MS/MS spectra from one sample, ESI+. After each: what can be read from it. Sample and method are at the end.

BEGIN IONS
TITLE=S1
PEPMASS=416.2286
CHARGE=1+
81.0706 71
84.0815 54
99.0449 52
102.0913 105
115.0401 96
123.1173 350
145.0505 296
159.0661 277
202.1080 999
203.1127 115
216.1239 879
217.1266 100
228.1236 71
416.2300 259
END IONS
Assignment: C20H34NO8+; most likely C20H33NO8 as [M+H]+. No structure assigned. Confidence 0.95. Retention 2.9 min.
Peaks: 81.0706: C6H9+; 84.0815: C5H10N+; 99.0449: C5H7O2+; 102.0913: C5H12NO+; 115.0401: C5H7O3+; 123.1173: C9H15+; 145.0505: C6H9O4+; 159.0661: C7H11O4+; 202.1080: C9H16NO4+; 216.1239: C10H18NO4+; 228.1236: C11H18NO4+; 416.2300: C20H34NO8+ (precursor)

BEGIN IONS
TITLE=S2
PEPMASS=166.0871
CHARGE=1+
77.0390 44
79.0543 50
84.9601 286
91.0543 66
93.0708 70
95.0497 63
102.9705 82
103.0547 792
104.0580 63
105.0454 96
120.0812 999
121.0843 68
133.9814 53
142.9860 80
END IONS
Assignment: Tentative: Phenylalanine (C9H11NO2, [M+H]+), NC(Cc1ccccc1)C(=O)O, or a close isomer. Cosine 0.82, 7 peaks. Retention 0.5 min.
Peaks: 79.0543: C6H7+; 91.0543: C7H7+; 93.0708: C7H9+; 95.0497: C6H7O+; 103.0547: C8H7+; 120.0812: C8H10N+

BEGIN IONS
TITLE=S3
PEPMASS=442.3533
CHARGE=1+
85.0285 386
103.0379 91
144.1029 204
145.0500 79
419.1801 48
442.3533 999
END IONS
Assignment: [M+H]+ of CAR 18:1;O, C25H47NO5 (rule-based lipid annotation). Retention 6.4 min.
Peaks: 85.0285: C4H5O2+; 144.1029: C7H14NO2+; 145.0500: C6H9O4+; 442.3533: C25H48NO5+ (precursor)

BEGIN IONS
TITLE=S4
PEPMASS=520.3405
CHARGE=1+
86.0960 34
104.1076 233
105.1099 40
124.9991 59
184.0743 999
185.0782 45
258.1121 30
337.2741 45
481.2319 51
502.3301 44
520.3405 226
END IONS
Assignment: Level 3: LPC 18:2 | C26H50NO7P | [M+H]+. Retention 6.2 min.
Peaks: 104.1076: C5H14NO+; 184.0743: C5H15NO4P+; 337.2741: C21H37O3+; 502.3301: C26H49NO6P+; 520.3405: C26H51NO7P+ (precursor)

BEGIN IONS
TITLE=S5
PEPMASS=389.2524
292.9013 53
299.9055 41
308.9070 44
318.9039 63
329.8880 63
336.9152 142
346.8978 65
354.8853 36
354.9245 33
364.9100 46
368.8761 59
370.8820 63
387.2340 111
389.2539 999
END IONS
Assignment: Unknown. Retention 4.2 min.

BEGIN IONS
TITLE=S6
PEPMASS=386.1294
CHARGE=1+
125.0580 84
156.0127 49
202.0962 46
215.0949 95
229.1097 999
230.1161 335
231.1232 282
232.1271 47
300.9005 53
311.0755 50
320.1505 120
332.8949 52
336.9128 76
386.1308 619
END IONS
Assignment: C18H20N5O3S+; most likely C18H19N5O3S as [M+H]+. No structure assigned. Class: Benzene and substituted derivatives. Confidence 0.97. Retention 5.3 min.
Peaks: 156.0127: C6H6NO2S+; 229.1097: C12H13N4O+; 230.1161: C12H14N4O+•; 320.1505: C18H18N5O+; 386.1308: C18H20N5O3S+ (precursor)
Possible structures for C18H19N5O3S [M+H]+ (probability): Nc1ccc(S(=O)(=O)Nc2nc3ccccc3nc2N2CCOCC2)cc1 0.11; none of these 0.89

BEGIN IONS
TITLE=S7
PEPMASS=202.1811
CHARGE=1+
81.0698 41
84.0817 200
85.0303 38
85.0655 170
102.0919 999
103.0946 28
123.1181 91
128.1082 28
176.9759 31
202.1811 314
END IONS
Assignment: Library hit: 4-Hydroxy-1-(2-hydroxyethyl)-2,2,6,6-tetramethylpiperidine; C11H23NO2; [M+H]+; CC1(C)CC(O)CC(C)(C)N1CCO. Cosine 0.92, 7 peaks. Retention 0.3 min.
Peaks: 81.0698: C6H9+; 84.0817: C5H10N+ tetrahydropyridinium (piperidine type); 85.0655: C5H9O+; 102.0919: C5H12NO+; 123.1181: C9H15+; 128.1082: C7H14NO+; 202.1811: C11H24NO2+ (precursor)

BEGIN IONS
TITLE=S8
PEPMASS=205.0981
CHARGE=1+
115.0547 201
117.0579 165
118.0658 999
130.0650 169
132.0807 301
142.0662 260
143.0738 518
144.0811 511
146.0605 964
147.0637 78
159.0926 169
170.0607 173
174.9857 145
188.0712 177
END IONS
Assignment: Putatively Tryptophan (C11H12N2O2, [M+H]+): NC(Cc1c[nH]c2ccccc12)C(=O)O. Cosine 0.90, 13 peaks. Retention 0.9 min.
Peaks: 115.0547: C9H7+; 117.0579: C8H7N+•; 118.0658: C8H8N+ (*c1c[nH]c2ccccc12); 130.0650: C9H8N+ indolylmethyl (quinolinium); 132.0807: C9H10N+ (*Cc1c[nH]c2ccccc12); 142.0662: C10H8N+; 143.0738: C10H9N+•; 144.0811: C10H10N+; 146.0605: C9H8NO+; 159.0926: C10H11N2+ tryptophan immonium; 170.0607: C11H8NO+; 188.0712: C11H10NO2+

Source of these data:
Sample origin: Mus musculus
Acquired on: impact
Preparation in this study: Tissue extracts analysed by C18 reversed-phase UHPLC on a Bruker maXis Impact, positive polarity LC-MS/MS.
Sample: method: C18 RP-UHPLC positive maXis Impact; treatment: Trichomonas colonization; material: uterus
